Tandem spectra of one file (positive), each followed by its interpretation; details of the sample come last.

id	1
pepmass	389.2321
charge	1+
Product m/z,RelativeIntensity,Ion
389.2321,100,C23H33O5+ (precursor)
93.0704,74,C7H9+
105.0703,70,C8H9+
81.0705,69,C6H9+
107.0860,65,C8H11+
119.0858,65,C9H11+
91.0548,65,C7H7+
131.0856,63,
109.0652,62,C7H9O+
95.0860,61,C7H11+
133.1013,59,
357.1698,58,
145.1012,57,
79.0549,53,C6H7+
135.0806,52,
121.1014,51,
147.0804,50,C10H11O+
149.0962,50,
109.1016,50,C8H13+
161.0961,47,C11H13O+
95.0497,45,C6H7O+
147.1169,42,C11H15+
121.0651,41,C8H9O+
123.0807,41,C8H11O+
157.1012,41,C12H13+
173.0963,40,C12H13O+
143.0857,40,C11H11+
107.0495,40,C7H7O+
Assignment: Ion formula C23H33O5+; adduct and structure open. This ion alone may not settle the call. tR 9.7 min.

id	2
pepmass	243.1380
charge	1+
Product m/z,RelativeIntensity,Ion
243.1378,100,C16H19O2+ (precursor)
197.1326,55,C15H17+ (loss of CH2O2)
179.1067,53,C11H15O2+ (loss of C5H4)
151.1118,36,C10H15O+ (loss of C6H4O)
183.1169,30,C14H15+ (loss of C2H4O2)
182.1092,26,C14H14+•
119.0858,25,C9H11+ (loss of C7H8O2)
169.1012,25,C13H13+ (loss of C3H6O2)
133.1013,24,
225.1278,20,C16H17O+ (loss of H2O)
157.1013,20,C12H13+ (loss of C4H6O2)
109.1016,19,C8H13+ (loss of C8H6O2)
147.0805,18,C10H11O+ (loss of C6H8O)
105.0703,15,C8H9+ (loss of C8H10O2)
171.1169,15,C13H15+ (loss of C3H4O2)
210.1042,13,C15H14O+•
91.0548,13,C7H7+ (loss of C9H12O2)
143.0856,13,C11H11+ (loss of C5H8O2)
81.0705,13,C6H9+ (loss of C10H10O2)
97.0289,13,C5H5O2+ (loss of C11H14)
155.0857,13,C12H11+ (loss of C4H8O2)
107.0859,13,C8H11+ (loss of C8H8O2)
145.1012,13,
156.0934,13,C12H12+•
95.0861,12,C7H11+ (loss of C9H8O2)
159.0806,12,C11H11O+ (loss of C5H8O)
123.1171,12,C9H15+ (loss of C7H4O2)
161.0962,10,C11H13O+ (loss of C5H6O)
Assignment: Ion formula C16H19O2+; adduct and structure open. tR 9.7 min.

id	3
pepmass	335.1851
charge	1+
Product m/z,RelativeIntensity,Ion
335.1832,100,C19H27O5+ (precursor)
107.0859,56,C8H11+
303.1591,56,
95.0861,54,C7H11+
109.1015,52,C8H13+
105.0703,51,C8H9+
119.0858,49,C9H11+
93.0704,48,C7H9+
133.1013,46,
121.1015,46,
257.1541,45,C17H21O2+ (loss of C2H6O3)
81.0705,45,C6H9+
109.0652,44,C7H9O+
275.1645,44,C17H23O3+ (loss of C2H4O2)
135.0806,42,
159.1168,42,C12H15+ (loss of C7H12O5)
145.1012,42,
243.1383,40,
123.0807,39,C8H11O+
149.0961,38,
285.1486,38,
121.0650,36,C8H9O+
95.0497,36,C6H7O+
317.1746,36,
317.2115,36,
131.0856,35,
91.0548,34,C7H7+
261.1487,32,
Assignment: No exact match. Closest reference: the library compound, CC(=O)OCC(=CC(=O)O)CCC1=C(C)CC(=O)C2C(C)(C)CCCC12C ([M+H]+ 377.2323), shifted by -42.0470 (-C3H6). That gives C19H26O5 ([M+H]+). The formula is firmer than the structure. tR 9.4 min.

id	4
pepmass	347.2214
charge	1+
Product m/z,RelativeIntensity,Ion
157.1011,100,C12H13+ (loss of C9H18O4)
105.0702,92,C8H9+
329.1747,88,
311.1643,87,
107.0859,87,C8H11+
119.0858,85,C9H11+
81.0704,85,C6H9+
145.1012,83,
133.1012,77,
131.0856,75,
91.0547,74,C7H7+
93.0704,73,C7H9+
109.0651,70,C7H9O+
269.1539,69,C18H21O2+ (loss of C3H10O2)
347.2222,65,C21H31O4+ (precursor)
95.0860,63,C7H11+
101.0601,60,C5H9O2+
79.0548,59,C6H7+
283.1692,59,C19H23O2+ (loss of C2H8O2)
129.0549,58,C6H9O3+
183.1017,57,C10H15O3+ (loss of C11H16O)
121.1013,56,
143.0855,55,C11H11+
171.1167,55,C13H15+ (loss of C8H16O4)
173.1325,55,C13H17+ (loss of C8H14O4)
129.0698,55,C10H9+
135.0804,54,
189.1272,54,C13H17O+ (loss of C8H14O3)
Assignment: Ion formula C21H31O4+; adduct and structure open. tR 9.1 min.

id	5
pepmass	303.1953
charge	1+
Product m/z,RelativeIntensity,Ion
303.1953,100,C19H27O3+ (precursor)
137.0961,44,C9H13O+ (loss of C10H14O2)
165.0548,39,C9H9O3+ (loss of C10H18)
109.1015,37,C8H13+ (loss of C11H14O3)
95.0860,33,C7H11+
133.1012,31,
151.0754,30,C9H11O2+ (loss of C10H16O)
119.0857,30,C9H11+ (loss of C10H16O3)
107.0859,29,C8H11+ (loss of C11H16O3)
123.0807,26,C8H11O+ (loss of C11H16O2)
105.0702,26,C8H9+ (loss of C11H18O3)
81.0705,26,C6H9+
93.0704,26,C7H9+
243.1382,23,C16H19O2+ (loss of C3H8O)
161.0960,21,C11H13O+ (loss of C8H14O2)
121.1014,21,
145.1012,20,
285.1849,20,C19H25O2+ (loss of H2O)
147.1169,19,C11H15+ (loss of C8H12O3)
91.0547,18,C7H7+
157.1012,18,C12H13+ (loss of C7H14O3)
131.0857,18,
95.0496,18,C6H7O+
169.1013,18,C13H13+ (loss of C6H14O3)
159.1169,17,C12H15+ (loss of C7H12O3)
79.0549,17,C6H7+
135.0805,17,
183.1168,17,C14H15+ (loss of C5H12O3)
Assignment: Ion formula C19H27O3+; adduct and structure open. tR 9.5 min.

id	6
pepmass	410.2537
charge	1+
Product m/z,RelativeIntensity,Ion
361.2013,100,C21H29O5+ (loss of CH7NO)
329.1748,74,C20H25O4+ (loss of C2H11NO2)
333.2059,73,C20H29O4+ (loss of C2H7NO2)
143.0704,70,C7H11O3+
301.1797,61,C19H25O3+ (loss of C3H11NO3)
163.0754,44,C10H11O2+
149.0598,33,C9H9O2+
115.0757,28,C6H11O2+
233.1537,23,C15H21O2+ (loss of C7H15NO4)
287.1643,22,
283.1689,21,C19H23O2+ (loss of C3H13NO4)
163.1118,19,C11H15O+
107.0859,17,C8H11+
311.1640,17,C20H23O3+ (loss of C2H13NO3)
119.0858,16,C9H11+
145.1012,16,
105.0703,16,C8H9+
93.0704,16,C7H9+
343.1907,16,C21H27O4+ (loss of CH9NO2)
131.0857,16,
191.0704,15,C11H11O3+
81.0705,15,C6H9+
91.0548,15,C7H7+
121.0650,14,C8H9O+
133.1014,14,
195.1016,13,C11H15O3+
121.1013,13,
117.0701,13,C9H9+
Assignment: C22H36NO6+; most likely C22H32O6 as [M+NH4]+. No structure assigned. tR 9.7 min.

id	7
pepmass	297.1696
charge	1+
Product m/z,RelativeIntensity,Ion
215.1067,100,C14H15O2+ (loss of C2H10O3)
169.1012,59,C13H13+ (loss of C3H12O5)
187.1118,44,C13H15O+ (loss of C3H10O4)
233.1170,32,C14H17O3+ (loss of C2H8O2)
145.1012,30,
197.0962,27,C14H13O+ (loss of C2H12O4)
131.0493,26,C9H7O+ (loss of C7H18O4)
265.1429,23,C15H21O4+ (loss of CH4O)
247.1329,22,C15H19O3+ (loss of CH6O2)
173.0962,21,
131.0856,20,
129.0700,19,C10H9+ (loss of C6H16O5)
205.1224,18,C13H17O2+ (loss of C3H8O3)
105.0703,18,C8H9+ (loss of C8H16O5)
155.0854,17,C12H11+ (loss of C4H14O5)
221.1169,17,C13H17O3+ (loss of C3H8O2)
159.1168,17,C12H15+ (loss of C4H10O5)
171.0804,14,
143.0855,14,C11H11+ (loss of C5H14O5)
141.0699,14,C11H9+ (loss of C5H16O5)
81.0705,13,C6H9+
191.1066,13,C12H15O2+ (loss of C4H10O3)
219.1377,12,C14H19O2+ (loss of C2H6O3)
119.0858,11,C9H11+ (loss of C7H14O5)
135.0806,11,
93.0704,11,C7H9+
117.0701,11,C9H9+ (loss of C7H16O5)
91.0547,11,C7H7+
Assignment: C16H25O5+; most likely C16H24O5 as [M+H]+. No structure assigned. tR 9.3 min.

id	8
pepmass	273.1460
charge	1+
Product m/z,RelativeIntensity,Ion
273.1461,100,C15H22NaO3+ (precursor)
149.0961,12,
133.0648,11,C9H9O+ (loss of C6H13NaO2)
121.1014,10,
107.0859,8,C8H11+ (loss of C7H11NaO3)
125.0962,8,C8H13O+ (loss of C7H9NaO2)
105.0702,7,C8H9+ (loss of C7H13NaO3)
93.0704,6,C7H9+ (loss of C8H13NaO3)
157.1012,5,C12H13+ (loss of C3H9NaO3)
119.0858,5,C9H11+ (loss of C6H11NaO3)
171.1167,5,C13H15+ (loss of C2H7NaO3)
167.1065,5,C10H15O2+ (loss of C5H7NaO)
145.1012,4,
255.1743,4,
131.0856,4,
213.1273,4,C15H17O+ (loss of H5NaO2)
199.1117,4,C14H15O+ (loss of CH7NaO2)
133.1012,4,
209.1170,4,C12H17O3+ (loss of C3H5Na)
95.0859,3,C7H11+ (loss of C8H11NaO3)
81.0705,3,C6H9+ (loss of C9H13NaO3)
135.0805,3,
185.0444,3,
109.0651,3,C7H9O+ (loss of C8H13NaO2)
91.0547,3,C7H7+ (loss of C8H15NaO3)
143.0855,3,C11H11+ (loss of C4H11NaO3)
79.0548,3,C6H7+ (loss of C9H15NaO3)
213.1635,3,
Assignment: C15H22NaO3+; most likely C15H22O3 as [M+Na]+. No structure assigned. tR 9.5 min.

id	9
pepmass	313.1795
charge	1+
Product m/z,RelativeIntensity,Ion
313.1797,100,C20H25O3+ (precursor)
109.1015,97,C8H13+
185.1325,64,
95.0860,57,C7H11+
113.0236,55,
157.1011,49,C12H13+ (loss of C8H12O3)
81.0705,49,C6H9+
121.1013,46,
119.0857,45,C9H11+ (loss of C11H14O3)
105.0702,41,C8H9+
107.0859,41,C8H11+
85.0290,41,
133.1013,41,
93.0704,36,C7H9+
295.1694,34,
145.1012,34,
143.0856,33,C11H11+ (loss of C9H14O3)
171.1169,32,C13H15+ (loss of C7H10O3)
123.1170,31,C9H15+ (loss of C11H10O3)
131.0857,30,
183.1167,28,C14H15+ (loss of C6H10O3)
267.1743,27,C19H23O+ (loss of CH2O2)
91.0547,26,C7H7+
83.0861,26,
149.0961,25,
79.0548,25,C6H7+
253.1586,24,
135.1169,24,C10H15+ (loss of C10H10O3)
Assignment: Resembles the [M+H]+ spectrum of 7-ethenyl-1,4a,7-trimethyl-6-oxo-2,3,4,8,8a,9,10,10a-octahydrophenanthrene-1-carboxylic acid (C=CC1(C)CC2CCC3C(C)(C(=O)O)CCCC3(C)C2=CC1=O, m/z 317.2111); the precursor differs by -H4. Ion C20H25O3+, neutral C20H24O3. The scaffold is a hypothesis. tR 9.6 min.

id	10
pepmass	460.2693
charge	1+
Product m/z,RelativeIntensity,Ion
402.2275,100,C23H32NO5+ (loss of C3H6O)
384.2172,90,C23H30NO4+ (loss of C3H8O2)
135.0806,66,
91.0548,55,C7H7+
169.1011,47,C13H13+
131.0857,37,
161.0961,35,C11H13O+
326.2116,28,C21H28NO2+ (loss of C5H10O4)
147.0806,27,C10H11O+
291.1744,27,
129.0700,25,C10H9+
107.0860,24,C8H11+
133.1013,23,
175.1118,22,C12H15O+
119.0858,21,C9H11+
181.1015,20,C14H13+
157.1013,20,C12H13+
105.0703,20,C8H9+
95.0861,19,C7H11+
117.0702,19,C9H9+
93.0704,18,C7H9+
199.1119,18,C14H15O+
366.2063,18,C23H28NO3+ (loss of C3H10O3)
141.0699,18,C11H9+
206.1178,17,C12H16NO2+
263.1798,17,C20H23+ (loss of C6H15NO6)
81.0706,17,C6H9+
145.1012,16,
Assignment: Ion formula C26H38NO6+; adduct and structure open. tR 9.3 min.

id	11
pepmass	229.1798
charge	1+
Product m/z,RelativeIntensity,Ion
151.1481,100,C11H19+ (loss of C2H6O3)
95.0860,43,C7H11+ (loss of C6H14O3)
109.1015,32,C8H13+ (loss of C5H12O3)
81.0705,13,C6H9+ (loss of C7H16O3)
111.1171,8,C8H15+ (loss of C5H10O3)
169.1587,6,C11H21O+ (loss of C2H4O2)
97.1017,5,C7H13+ (loss of C6H12O3)
83.0861,4,C6H11+ (loss of C7H14O3)
215.1642,4,C12H23O3+ (loss of CH2)
121.1014,3,
85.0654,2,
183.1167,2,
119.0858,2,
211.1121,2,
123.1169,2,
169.1011,2,
105.0703,2,
93.0703,2,
155.0854,1,
197.1536,1,
107.0859,1,
201.1274,1,
133.1014,1,
161.1327,1,
91.0547,1,
173.0961,1,
187.1118,1,
79.0548,1,
Assignment: C13H25O3+; most likely C13H24O3 as [M+H]+. No structure assigned. tR 9.6 min.

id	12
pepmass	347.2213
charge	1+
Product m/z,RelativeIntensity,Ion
315.1961,100,C20H27O3+ (loss of CH4O)
81.0705,82,C6H9+
119.0858,79,C9H11+
93.0704,75,C7H9+
105.0703,74,C8H9+
107.0859,63,C8H11+
347.2224,63,C21H31O4+ (precursor)
109.0651,62,C7H9O+
133.1013,62,
145.1012,62,
95.0861,60,C7H11+
121.1014,58,
161.0960,56,C11H13O+ (loss of C10H18O3)
131.0857,56,
149.0961,55,
79.0548,53,C6H7+
91.0548,53,C7H7+
157.1012,48,C12H13+ (loss of C9H18O4)
95.0496,47,C6H7O+
297.1853,45,C20H25O2+ (loss of CH6O2)
143.0856,44,C11H11+
147.0804,44,C10H11O+
135.0805,43,
109.1015,42,C8H13+
137.0962,41,C9H13O+
171.1168,40,C13H15+ (loss of C8H16O4)
163.1116,40,C11H15O+ (loss of C10H16O3)
315.1590,40,
Assignment: Ion formula C21H31O4+; adduct and structure open. tR 9.5 min.

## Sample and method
Source given for the study: environmental samples
Mass spectrometer: Q Exactive
Material: seawater dissolved organic matter
Method: IODA acquisition, positive mode
Project: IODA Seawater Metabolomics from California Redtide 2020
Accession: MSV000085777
